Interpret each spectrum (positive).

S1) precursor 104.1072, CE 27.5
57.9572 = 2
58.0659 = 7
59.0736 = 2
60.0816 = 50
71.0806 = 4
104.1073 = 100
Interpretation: [M]+ of C5H14NO: Choline, C[N+](C)(C)CCO. Likely class: Organonitrogen compounds.
Candidates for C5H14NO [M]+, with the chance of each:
- Choline, C[N+](C)(C)CCO, p=0.93
- not listed, p=0.07
Fragment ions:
- 104.1073 precursor
- 60.0816 C3H10N+ protonated trimethylamine
- 58.0659 C3H8N+ dimethyliminium

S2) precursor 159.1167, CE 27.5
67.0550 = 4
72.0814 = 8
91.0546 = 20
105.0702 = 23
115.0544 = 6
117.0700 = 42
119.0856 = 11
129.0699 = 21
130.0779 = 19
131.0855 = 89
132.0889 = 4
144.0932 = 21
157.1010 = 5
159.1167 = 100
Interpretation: Ion formula C12H15+; adduct and structure open.
Fragment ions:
- 159.1167 precursor
- 144.0932 C11H12+•
- 131.0855 C10H11+ (loss of C2H4)
- 130.0779 C10H10+•
- 129.0699 C10H9+ (loss of C2H6)
- 119.0856 C9H11+ (loss of C3H4)
- 117.0700 C9H9+ (loss of C3H6)
- 115.0544 C9H7+ (loss of C3H8)
- 105.0702 C8H9+ (loss of C4H6)
- 91.0546 C7H7+ (loss of C5H8)
- 67.0550 C5H7+ (loss of C7H8)

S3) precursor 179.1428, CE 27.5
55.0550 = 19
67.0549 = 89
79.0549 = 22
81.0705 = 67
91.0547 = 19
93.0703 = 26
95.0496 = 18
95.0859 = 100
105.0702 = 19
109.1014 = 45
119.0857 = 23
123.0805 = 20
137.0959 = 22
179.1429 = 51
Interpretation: Ion formula C12H19O+; adduct and structure open.
Fragment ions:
- 179.1429 precursor
- 137.0959 C9H13O+ (loss of C3H6)
- 123.0805 C8H11O+ (loss of C4H8)
- 119.0857 C9H11+ (loss of C3H8O)
- 109.1014 C8H13+ (loss of C4H6O)
- 105.0702 C8H9+ (loss of C4H10O)
- 95.0859 C7H11+ (loss of C5H8O)
- 95.0496 C6H7O+ (loss of C6H12)
- 93.0703 C7H9+ (loss of C5H10O)
- 91.0547 C7H7+ (loss of C5H12O)
- 81.0705 C6H9+ (loss of C6H10O)
- 79.0549 C6H7+
- 67.0549 C5H7+
- 55.0550 C4H7+

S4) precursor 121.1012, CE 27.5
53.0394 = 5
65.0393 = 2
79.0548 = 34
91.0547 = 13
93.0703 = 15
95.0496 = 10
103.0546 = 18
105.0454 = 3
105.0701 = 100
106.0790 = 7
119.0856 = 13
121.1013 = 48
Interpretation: Ion formula C9H13+; adduct and structure open.
Fragment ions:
- 121.1013 precursor
- 105.0701 C8H9+ (loss of CH4)
- 93.0703 C7H9+ (loss of C2H4)
- 91.0547 C7H7+ (loss of C2H6)
- 79.0548 C6H7+ (loss of C3H6)
- 53.0394 C4H5+ (loss of C5H8)

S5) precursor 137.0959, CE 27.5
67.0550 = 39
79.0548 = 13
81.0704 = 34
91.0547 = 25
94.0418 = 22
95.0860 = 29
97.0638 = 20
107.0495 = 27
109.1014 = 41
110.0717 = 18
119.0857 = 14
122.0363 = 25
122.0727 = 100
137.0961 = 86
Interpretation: Ion C9H13O+, likely [M+H]+ of C9H12O; structure open.
Candidates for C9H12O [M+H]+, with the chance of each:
- Mesitol, Cc1cc(C)c(O)c(C)c1, p=0.40
- 2,4,4-trimethylcyclohexa-2,5-dien-1-one, CC1=CC(C)(C)C=CC1=O, p=0.20
- 2,3,6-Trimethylphenol, Cc1ccc(C)c(O)c1C, p=0.06
- 3,4,5-trimethylphenol, Cc1cc(O)cc(C)c1C, p=0.05
- 2,3,5-trimethylphenol, Cc1cc(C)c(C)c(O)c1, p=0.04
- not listed, p=0.25
Fragment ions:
- 137.0961 precursor
- 122.0727 C8H10O+•
- 119.0857 C9H11+ (loss of H2O)
- 109.1014 C8H13+ (loss of CO)
- 107.0495 C7H7O+ (loss of C2H6)
- 95.0860 C7H11+ (loss of C2H2O)
- 94.0418 C6H6O+•
- 91.0547 C7H7+ (loss of C2H6O)
- 81.0704 C6H9+ (loss of C3H4O)
- 79.0548 C6H7+ (loss of C3H6O)
- 67.0550 C5H7+ (loss of C4H6O)

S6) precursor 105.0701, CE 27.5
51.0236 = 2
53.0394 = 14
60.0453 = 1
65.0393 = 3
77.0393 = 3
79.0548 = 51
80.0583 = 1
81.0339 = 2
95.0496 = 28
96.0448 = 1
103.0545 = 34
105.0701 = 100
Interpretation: Ion formula C8H9+; adduct and structure open.
Fragment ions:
- 105.0701 precursor
- 79.0548 C6H7+ (loss of C2H2)
- 77.0393 C6H5+ (loss of C2H4)
- 65.0393 C5H5+ (loss of C3H4)
- 53.0394 C4H5+ (loss of C4H4)
- 51.0236 C4H3+ (loss of C4H6)

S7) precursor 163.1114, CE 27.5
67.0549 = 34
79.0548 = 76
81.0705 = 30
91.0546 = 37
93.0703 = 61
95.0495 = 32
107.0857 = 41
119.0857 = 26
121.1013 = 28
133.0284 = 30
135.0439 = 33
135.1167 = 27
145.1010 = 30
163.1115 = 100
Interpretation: Ion formula C11H15O+; adduct and structure open.
Fragment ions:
- 163.1115 precursor
- 145.1010 C11H13+ (loss of H2O)
- 135.1167 C10H15+ (loss of CO)
- 121.1013 C9H13+ (loss of C2H2O)
- 119.0857 C9H11+ (loss of C2H4O)
- 107.0857 C8H11+ (loss of C3H4O)
- 95.0495 C6H7O+ (loss of C5H8)
- 93.0703 C7H9+ (loss of C4H6O)
- 91.0546 C7H7+ (loss of C4H8O)
- 81.0705 C6H9+ (loss of C5H6O)
- 79.0548 C6H7+ (loss of C5H8O)
- 67.0549 C5H7+ (loss of C6H8O)

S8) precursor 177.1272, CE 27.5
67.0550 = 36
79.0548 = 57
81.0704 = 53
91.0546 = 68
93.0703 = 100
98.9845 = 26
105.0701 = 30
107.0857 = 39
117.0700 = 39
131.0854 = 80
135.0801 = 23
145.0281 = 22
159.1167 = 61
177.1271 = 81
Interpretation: Ion formula C12H17O+; adduct and structure open.
Fragment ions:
- 177.1271 precursor
- 159.1167 C12H15+ (loss of H2O)
- 135.0801 C9H11O+ (loss of C3H6)
- 131.0854 C10H11+ (loss of C2H6O)
- 117.0700 C9H9+ (loss of C3H8O)
- 107.0857 C8H11+ (loss of C4H6O)
- 105.0701 C8H9+ (loss of C4H8O)
- 93.0703 C7H9+ (loss of C5H8O)
- 91.0546 C7H7+ (loss of C5H10O)
- 81.0704 C6H9+ (loss of C6H8O)
- 79.0548 C6H7+ (loss of C6H10O)
- 67.0550 C5H7+

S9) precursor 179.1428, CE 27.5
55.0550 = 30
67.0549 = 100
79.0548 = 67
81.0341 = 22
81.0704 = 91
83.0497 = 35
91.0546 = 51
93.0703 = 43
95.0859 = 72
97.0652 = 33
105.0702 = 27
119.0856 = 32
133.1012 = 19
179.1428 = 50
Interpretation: Ion formula C12H19O+; adduct and structure open.
Fragment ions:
- 179.1428 precursor
- 133.1012 C10H13+ (loss of C2H6O)
- 119.0856 C9H11+ (loss of C3H8O)
- 105.0702 C8H9+ (loss of C4H10O)
- 97.0652 C6H9O+ (loss of C6H10)
- 95.0859 C7H11+ (loss of C5H8O)
- 93.0703 C7H9+ (loss of C5H10O)
- 91.0546 C7H7+ (loss of C5H12O)
- 83.0497 C5H7O+ (loss of C7H12)
- 81.0704 C6H9+ (loss of C6H10O)
- 81.0341 C5H5O+ (loss of C7H14)
- 79.0548 C6H7+
- 67.0549 C5H7+
- 55.0550 C4H7+

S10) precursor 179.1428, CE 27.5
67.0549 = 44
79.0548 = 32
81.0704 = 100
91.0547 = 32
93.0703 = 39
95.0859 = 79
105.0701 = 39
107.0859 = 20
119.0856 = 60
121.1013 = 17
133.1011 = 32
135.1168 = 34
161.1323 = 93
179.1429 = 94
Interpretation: Ion formula C12H19O+; adduct and structure open.
Candidates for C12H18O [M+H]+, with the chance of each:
- 2-(cyclohexen-1-yl)cyclohexan-1-one, O=C1CCCCC1C1=CCCCC1, p=0.11
- not listed, p=0.89
Fragment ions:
- 179.1429 precursor
- 161.1323 C12H17+ (loss of H2O)
- 135.1168 C10H15+ (loss of C2H4O)
- 133.1011 C10H13+ (loss of C2H6O)
- 121.1013 C9H13+ (loss of C3H6O)
- 119.0856 C9H11+ (loss of C3H8O)
- 107.0859 C8H11+ (loss of C4H8O)
- 105.0701 C8H9+ (loss of C4H10O)
- 95.0859 C7H11+ (loss of C5H8O)
- 93.0703 C7H9+ (loss of C5H10O)
- 91.0547 C7H7+ (loss of C5H12O)
- 81.0704 C6H9+ (loss of C6H10O)
- 79.0548 C6H7+
- 67.0549 C5H7+

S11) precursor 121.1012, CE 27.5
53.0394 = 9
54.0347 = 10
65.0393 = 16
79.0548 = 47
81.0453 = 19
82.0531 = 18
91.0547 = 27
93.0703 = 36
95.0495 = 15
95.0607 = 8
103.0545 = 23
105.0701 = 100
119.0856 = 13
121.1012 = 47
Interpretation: Ion formula C9H13+; adduct and structure open.
Fragment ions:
- 121.1012 precursor
- 105.0701 C8H9+ (loss of CH4)
- 93.0703 C7H9+ (loss of C2H4)
- 91.0547 C7H7+ (loss of C2H6)
- 79.0548 C6H7+ (loss of C3H6)
- 65.0393 C5H5+ (loss of C4H8)
- 53.0394 C4H5+ (loss of C5H8)

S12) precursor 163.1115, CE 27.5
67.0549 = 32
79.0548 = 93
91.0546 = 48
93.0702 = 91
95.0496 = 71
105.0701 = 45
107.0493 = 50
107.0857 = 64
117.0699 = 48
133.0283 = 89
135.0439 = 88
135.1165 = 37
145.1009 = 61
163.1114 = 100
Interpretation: Ion formula C11H15O+; adduct and structure open.
Fragment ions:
- 163.1114 precursor
- 145.1009 C11H13+ (loss of H2O)
- 135.1165 C10H15+ (loss of CO)
- 117.0699 C9H9+ (loss of C2H6O)
- 107.0857 C8H11+ (loss of C3H4O)
- 107.0493 C7H7O+ (loss of C4H8)
- 105.0701 C8H9+ (loss of C3H6O)
- 95.0496 C6H7O+ (loss of C5H8)
- 93.0702 C7H9+ (loss of C4H6O)
- 91.0546 C7H7+ (loss of C4H8O)
- 79.0548 C6H7+ (loss of C5H8O)
- 67.0549 C5H7+ (loss of C6H8O)

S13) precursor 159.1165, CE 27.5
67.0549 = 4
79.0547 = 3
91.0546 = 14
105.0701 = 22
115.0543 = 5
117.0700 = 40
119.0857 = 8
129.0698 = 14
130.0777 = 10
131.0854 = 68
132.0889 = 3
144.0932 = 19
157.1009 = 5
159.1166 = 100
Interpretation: Ion formula C12H15+; adduct and structure open.
Fragment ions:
- 159.1166 precursor
- 144.0932 C11H12+•
- 131.0854 C10H11+ (loss of C2H4)
- 130.0777 C10H10+•
- 129.0698 C10H9+ (loss of C2H6)
- 119.0857 C9H11+ (loss of C3H4)
- 117.0700 C9H9+ (loss of C3H6)
- 115.0543 C9H7+ (loss of C3H8)
- 105.0701 C8H9+ (loss of C4H6)
- 91.0546 C7H7+ (loss of C5H8)
- 79.0547 C6H7+ (loss of C6H8)
- 67.0549 C5H7+ (loss of C7H8)

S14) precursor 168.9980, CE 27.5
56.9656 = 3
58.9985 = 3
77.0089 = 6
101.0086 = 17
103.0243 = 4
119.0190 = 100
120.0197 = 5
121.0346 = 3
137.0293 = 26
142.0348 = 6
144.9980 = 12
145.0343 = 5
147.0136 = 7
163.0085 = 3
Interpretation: Unassigned.

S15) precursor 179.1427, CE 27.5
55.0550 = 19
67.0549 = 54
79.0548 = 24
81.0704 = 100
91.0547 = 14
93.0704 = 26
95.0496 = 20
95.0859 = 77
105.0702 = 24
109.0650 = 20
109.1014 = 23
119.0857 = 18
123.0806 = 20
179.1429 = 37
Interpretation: Ion formula C12H19O+; adduct and structure open.
Fragment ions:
- 179.1429 precursor
- 123.0806 C8H11O+ (loss of C4H8)
- 119.0857 C9H11+ (loss of C3H8O)
- 109.1014 C8H13+ (loss of C4H6O)
- 109.0650 C7H9O+ (loss of C5H10)
- 105.0702 C8H9+ (loss of C4H10O)
- 95.0859 C7H11+ (loss of C5H8O)
- 95.0496 C6H7O+ (loss of C6H12)
- 93.0704 C7H9+ (loss of C5H10O)
- 91.0547 C7H7+ (loss of C5H12O)
- 81.0704 C6H9+ (loss of C6H10O)
- 79.0548 C6H7+
- 67.0549 C5H7+
- 55.0550 C4H7+

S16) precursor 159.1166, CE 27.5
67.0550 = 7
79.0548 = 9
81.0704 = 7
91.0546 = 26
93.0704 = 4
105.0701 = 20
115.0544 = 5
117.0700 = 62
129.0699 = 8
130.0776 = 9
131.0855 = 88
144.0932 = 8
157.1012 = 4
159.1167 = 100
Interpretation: Ion formula C12H15+; adduct and structure open.
Fragment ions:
- 159.1167 precursor
- 131.0855 C10H11+ (loss of C2H4)
- 129.0699 C10H9+ (loss of C2H6)
- 117.0700 C9H9+ (loss of C3H6)
- 115.0544 C9H7+ (loss of C3H8)
- 105.0701 C8H9+ (loss of C4H6)
- 91.0546 C7H7+ (loss of C5H8)
- 81.0704 C6H9+ (loss of C6H6)
- 79.0548 C6H7+ (loss of C6H8)
- 67.0550 C5H7+ (loss of C7H8)

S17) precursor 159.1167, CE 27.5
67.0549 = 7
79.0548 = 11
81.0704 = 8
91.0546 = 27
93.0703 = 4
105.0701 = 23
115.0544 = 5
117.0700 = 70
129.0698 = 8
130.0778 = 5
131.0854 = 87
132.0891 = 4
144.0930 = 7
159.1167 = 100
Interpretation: Ion formula C12H15+; adduct and structure open.
Fragment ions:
- 159.1167 precursor
- 131.0854 C10H11+ (loss of C2H4)
- 129.0698 C10H9+ (loss of C2H6)
- 117.0700 C9H9+ (loss of C3H6)
- 115.0544 C9H7+ (loss of C3H8)
- 105.0701 C8H9+ (loss of C4H6)
- 93.0703 C7H9+ (loss of C5H6)
- 91.0546 C7H7+ (loss of C5H8)
- 81.0704 C6H9+ (loss of C6H6)
- 79.0548 C6H7+ (loss of C6H8)
- 67.0549 C5H7+ (loss of C7H8)

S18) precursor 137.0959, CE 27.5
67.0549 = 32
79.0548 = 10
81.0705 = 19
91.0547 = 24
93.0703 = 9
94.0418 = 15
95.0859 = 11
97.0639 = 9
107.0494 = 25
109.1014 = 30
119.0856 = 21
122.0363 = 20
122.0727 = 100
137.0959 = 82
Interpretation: Ion C9H13O+, likely [M+H]+ of C9H12O; structure open.
Candidates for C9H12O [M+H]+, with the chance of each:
- Mesitol, Cc1cc(C)c(O)c(C)c1, p=0.40
- 2,4,4-trimethylcyclohexa-2,5-dien-1-one, CC1=CC(C)(C)C=CC1=O, p=0.20
- 2,3,6-Trimethylphenol, Cc1ccc(C)c(O)c1C, p=0.06
- 3,4,5-trimethylphenol, Cc1cc(O)cc(C)c1C, p=0.05
- 2,3,5-trimethylphenol, Cc1cc(C)c(C)c(O)c1, p=0.04
- not listed, p=0.25
Fragment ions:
- 137.0959 precursor
- 122.0727 C8H10O+•
- 119.0856 C9H11+ (loss of H2O)
- 109.1014 C8H13+ (loss of CO)
- 107.0494 C7H7O+ (loss of C2H6)
- 95.0859 C7H11+ (loss of C2H2O)
- 94.0418 C6H6O+•
- 93.0703 C7H9+ (loss of C2H4O)
- 91.0547 C7H7+ (loss of C2H6O)
- 81.0705 C6H9+ (loss of C3H4O)
- 79.0548 C6H7+ (loss of C3H6O)
- 67.0549 C5H7+ (loss of C4H6O)

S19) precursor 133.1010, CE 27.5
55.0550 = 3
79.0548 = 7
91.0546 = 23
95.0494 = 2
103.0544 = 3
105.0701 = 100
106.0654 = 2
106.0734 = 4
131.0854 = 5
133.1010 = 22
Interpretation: Ion formula C10H13+; adduct and structure open.
Fragment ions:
- 133.1010 precursor
- 105.0701 C8H9+ (loss of C2H4)
- 91.0546 C7H7+ (loss of C3H6)
- 79.0548 C6H7+ (loss of C4H6)

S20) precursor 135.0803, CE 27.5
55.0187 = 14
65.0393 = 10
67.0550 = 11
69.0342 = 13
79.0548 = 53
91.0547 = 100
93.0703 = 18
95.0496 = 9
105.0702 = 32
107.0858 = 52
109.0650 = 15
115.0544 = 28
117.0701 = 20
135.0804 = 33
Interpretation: Ion formula C9H11O+; adduct and structure open.
Fragment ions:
- 135.0804 precursor
- 117.0701 C9H9+ (loss of H2O)
- 109.0650 C7H9O+ (loss of C2H2)
- 107.0858 C8H11+ (loss of CO)
- 105.0702 C8H9+ (loss of CH2O)
- 95.0496 C6H7O+ (loss of C3H4)
- 93.0703 C7H9+ (loss of C2H2O)
- 91.0547 C7H7+ (loss of C2H4O)
- 79.0548 C6H7+ (loss of C3H4O)
- 69.0342 C4H5O+ (loss of C5H6)
- 67.0550 C5H7+ (loss of C4H4O)
- 65.0393 C5H5+ (loss of C4H6O)
- 55.0187 C3H3O+ (loss of C6H8)

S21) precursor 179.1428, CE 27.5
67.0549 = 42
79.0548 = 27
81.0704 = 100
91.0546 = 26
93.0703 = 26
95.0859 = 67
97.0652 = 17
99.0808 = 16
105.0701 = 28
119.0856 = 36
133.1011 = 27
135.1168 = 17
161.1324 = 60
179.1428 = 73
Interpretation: Ion formula C12H19O+; adduct and structure open.
Candidates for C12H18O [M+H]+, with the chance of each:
- 2-(cyclohexen-1-yl)cyclohexan-1-one, O=C1CCCCC1C1=CCCCC1, p=0.11
- not listed, p=0.89
Fragment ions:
- 179.1428 precursor
- 161.1324 C12H17+ (loss of H2O)
- 135.1168 C10H15+ (loss of C2H4O)
- 133.1011 C10H13+ (loss of C2H6O)
- 119.0856 C9H11+ (loss of C3H8O)
- 105.0701 C8H9+ (loss of C4H10O)
- 99.0808 C6H11O+ (loss of C6H8)
- 97.0652 C6H9O+ (loss of C6H10)
- 95.0859 C7H11+ (loss of C5H8O)
- 93.0703 C7H9+ (loss of C5H10O)
- 91.0546 C7H7+ (loss of C5H12O)
- 81.0704 C6H9+ (loss of C6H10O)
- 79.0548 C6H7+
- 67.0549 C5H7+

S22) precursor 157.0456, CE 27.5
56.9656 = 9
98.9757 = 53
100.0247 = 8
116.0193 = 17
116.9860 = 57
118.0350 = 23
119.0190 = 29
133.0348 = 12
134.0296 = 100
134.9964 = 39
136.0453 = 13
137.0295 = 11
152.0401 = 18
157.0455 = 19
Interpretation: Not annotated.

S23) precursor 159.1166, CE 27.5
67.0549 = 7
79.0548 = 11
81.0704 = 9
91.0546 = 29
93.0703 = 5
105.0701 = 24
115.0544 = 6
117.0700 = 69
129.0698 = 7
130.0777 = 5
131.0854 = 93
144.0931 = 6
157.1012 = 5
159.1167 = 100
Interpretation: Ion formula C12H15+; adduct and structure open.
Fragment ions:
- 159.1167 precursor
- 131.0854 C10H11+ (loss of C2H4)
- 129.0698 C10H9+ (loss of C2H6)
- 117.0700 C9H9+ (loss of C3H6)
- 115.0544 C9H7+ (loss of C3H8)
- 105.0701 C8H9+ (loss of C4H6)
- 93.0703 C7H9+ (loss of C5H6)
- 91.0546 C7H7+ (loss of C5H8)
- 81.0704 C6H9+ (loss of C6H6)
- 79.0548 C6H7+ (loss of C6H8)
- 67.0549 C5H7+ (loss of C7H8)

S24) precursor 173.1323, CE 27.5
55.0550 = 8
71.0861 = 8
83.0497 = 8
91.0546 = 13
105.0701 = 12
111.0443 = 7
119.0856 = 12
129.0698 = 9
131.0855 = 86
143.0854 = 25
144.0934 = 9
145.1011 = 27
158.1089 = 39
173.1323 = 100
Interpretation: Ion formula C13H17+; adduct and structure open.
Fragment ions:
- 173.1323 precursor
- 158.1089 C12H14+•
- 145.1011 C11H13+ (loss of C2H4)
- 144.0934 C11H12+•
- 143.0854 C11H11+ (loss of C2H6)
- 131.0855 C10H11+ (loss of C3H6)
- 129.0698 C10H9+ (loss of C3H8)
- 119.0856 C9H11+ (loss of C4H6)
- 105.0701 C8H9+ (loss of C5H8)
- 91.0546 C7H7+ (loss of C6H10)
- 71.0861 C5H11+
- 55.0550 C4H7+

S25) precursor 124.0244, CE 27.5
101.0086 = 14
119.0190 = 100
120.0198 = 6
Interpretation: Unknown.

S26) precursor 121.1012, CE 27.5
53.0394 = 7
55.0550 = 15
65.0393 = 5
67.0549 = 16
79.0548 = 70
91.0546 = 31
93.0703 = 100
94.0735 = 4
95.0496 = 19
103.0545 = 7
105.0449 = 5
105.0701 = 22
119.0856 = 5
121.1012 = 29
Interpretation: Ion formula C9H13+; adduct and structure open.
Candidates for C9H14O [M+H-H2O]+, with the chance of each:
- cyclonona-2,6-dien-1-ol, OC1C=CCCC=CCC1, p=0.06
- nona-3,5,7-trien-2-ol, CC=CC=CC=CC(C)O, p=0.03
- not listed, p=0.91
Fragment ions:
- 121.1012 precursor
- 105.0701 C8H9+ (loss of CH4)
- 93.0703 C7H9+ (loss of C2H4)
- 91.0546 C7H7+ (loss of C2H6)
- 79.0548 C6H7+ (loss of C3H6)
- 67.0549 C5H7+ (loss of C4H6)
- 65.0393 C5H5+ (loss of C4H8)
- 55.0550 C4H7+ (loss of C5H6)
- 53.0394 C4H5+ (loss of C5H8)

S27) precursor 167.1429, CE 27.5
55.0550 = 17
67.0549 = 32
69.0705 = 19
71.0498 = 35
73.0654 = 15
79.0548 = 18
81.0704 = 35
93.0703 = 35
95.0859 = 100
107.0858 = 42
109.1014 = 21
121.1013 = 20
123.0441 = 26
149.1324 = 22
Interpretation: Ion C11H19O+, likely [M+H]+ of C11H18O; structure open.
Candidates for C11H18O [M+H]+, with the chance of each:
- 2-(4-methylcyclohex-3-en-1-yl)but-3-en-2-ol, C=CC(C)(O)C1CC=C(C)CC1, p=0.25
- Nopol, CC1(C)C2CC=C(CCO)C1C2, p=0.05
- not listed, p=0.70
Fragment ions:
- 149.1324 C11H17+ (loss of H2O)
- 121.1013 C9H13+ (loss of C2H6O)
- 109.1014 C8H13+ (loss of C3H6O)
- 107.0858 C8H11+ (loss of C3H8O)
- 95.0859 C7H11+ (loss of C4H8O)
- 93.0703 C7H9+ (loss of C4H10O)
- 81.0704 C6H9+ (loss of C5H10O)
- 79.0548 C6H7+ (loss of C5H12O)
- 73.0654 C4H9O+ (loss of C7H10)
- 71.0498 C4H7O+ (loss of C7H12)
- 69.0705 C5H9+ (loss of C6H10O)
- 67.0549 C5H7+
- 55.0550 C4H7+

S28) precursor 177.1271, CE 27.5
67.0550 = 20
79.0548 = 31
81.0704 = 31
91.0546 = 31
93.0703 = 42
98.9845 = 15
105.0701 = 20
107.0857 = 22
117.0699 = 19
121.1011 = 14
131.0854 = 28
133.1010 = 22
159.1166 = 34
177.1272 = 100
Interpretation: Ion formula C12H17O+; adduct and structure open.
Fragment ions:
- 177.1272 precursor
- 159.1166 C12H15+ (loss of H2O)
- 133.1010 C10H13+ (loss of C2H4O)
- 131.0854 C10H11+ (loss of C2H6O)
- 121.1011 C9H13+ (loss of C3H4O)
- 117.0699 C9H9+ (loss of C3H8O)
- 107.0857 C8H11+ (loss of C4H6O)
- 105.0701 C8H9+ (loss of C4H8O)
- 93.0703 C7H9+ (loss of C5H8O)
- 91.0546 C7H7+ (loss of C5H10O)
- 81.0704 C6H9+ (loss of C6H8O)
- 79.0548 C6H7+ (loss of C6H10O)
- 67.0550 C5H7+

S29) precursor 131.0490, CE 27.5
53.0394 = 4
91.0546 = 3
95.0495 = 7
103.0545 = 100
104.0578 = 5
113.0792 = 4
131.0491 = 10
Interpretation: Ion formula C9H7O+; adduct and structure open.
Candidates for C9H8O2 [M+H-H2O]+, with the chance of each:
- Cinnamic acid, O=C(O)C=Cc1ccccc1, p=0.30
- not listed, p=0.70
Fragment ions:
- 131.0491 precursor
- 103.0545 C8H7+ (loss of CO)

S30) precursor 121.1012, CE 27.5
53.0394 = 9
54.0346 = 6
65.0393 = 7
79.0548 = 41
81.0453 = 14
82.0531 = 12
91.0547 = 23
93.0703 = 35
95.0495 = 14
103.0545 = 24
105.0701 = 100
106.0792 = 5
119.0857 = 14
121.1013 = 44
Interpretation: Ion formula C9H13+; adduct and structure open. Likely class: Benzene and substituted derivatives.
Fragment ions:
- 121.1013 precursor
- 105.0701 C8H9+ (loss of CH4)
- 93.0703 C7H9+ (loss of C2H4)
- 91.0547 C7H7+ (loss of C2H6)
- 79.0548 C6H7+ (loss of C3H6)
- 65.0393 C5H5+ (loss of C4H8)
- 53.0394 C4H5+ (loss of C5H8)

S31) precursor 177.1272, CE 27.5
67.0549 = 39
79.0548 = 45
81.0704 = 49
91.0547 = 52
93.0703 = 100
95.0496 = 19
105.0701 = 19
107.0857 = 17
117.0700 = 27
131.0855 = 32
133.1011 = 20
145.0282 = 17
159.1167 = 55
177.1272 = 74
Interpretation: Ion formula C12H17O+; adduct and structure open.
Fragment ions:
- 177.1272 precursor
- 159.1167 C12H15+ (loss of H2O)
- 133.1011 C10H13+ (loss of C2H4O)
- 131.0855 C10H11+ (loss of C2H6O)
- 117.0700 C9H9+ (loss of C3H8O)
- 107.0857 C8H11+ (loss of C4H6O)
- 105.0701 C8H9+ (loss of C4H8O)
- 95.0496 C6H7O+ (loss of C6H10)
- 93.0703 C7H9+ (loss of C5H8O)
- 91.0547 C7H7+ (loss of C5H10O)
- 81.0704 C6H9+ (loss of C6H8O)
- 79.0548 C6H7+ (loss of C6H10O)
- 67.0549 C5H7+

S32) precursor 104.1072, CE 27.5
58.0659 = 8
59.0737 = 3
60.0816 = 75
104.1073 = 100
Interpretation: [M]+ of C5H14NO: Choline, C[N+](C)(C)CCO. Likely class: Organonitrogen compounds.
Candidates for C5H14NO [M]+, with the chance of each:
- Choline, C[N+](C)(C)CCO, p=0.93
- not listed, p=0.07
Fragment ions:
- 104.1073 precursor
- 60.0816 C3H10N+ protonated trimethylamine
- 58.0659 C3H8N+ dimethyliminium

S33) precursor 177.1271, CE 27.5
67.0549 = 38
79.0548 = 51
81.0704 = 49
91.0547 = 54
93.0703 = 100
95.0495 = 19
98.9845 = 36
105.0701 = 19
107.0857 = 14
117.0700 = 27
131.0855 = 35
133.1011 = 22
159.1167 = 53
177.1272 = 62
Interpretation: Ion formula C12H17O+; adduct and structure open.
Fragment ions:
- 177.1272 precursor
- 159.1167 C12H15+ (loss of H2O)
- 133.1011 C10H13+ (loss of C2H4O)
- 131.0855 C10H11+ (loss of C2H6O)
- 117.0700 C9H9+ (loss of C3H8O)
- 107.0857 C8H11+ (loss of C4H6O)
- 105.0701 C8H9+ (loss of C4H8O)
- 95.0495 C6H7O+ (loss of C6H10)
- 93.0703 C7H9+ (loss of C5H8O)
- 91.0547 C7H7+ (loss of C5H10O)
- 81.0704 C6H9+ (loss of C6H8O)
- 79.0548 C6H7+ (loss of C6H10O)
- 67.0549 C5H7+

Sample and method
Study organism: Bombax ceiba
Acquired on: Q Exactive
Project: Reference metabolome of Bombax ceiba, several tissues, redundant spectra removed
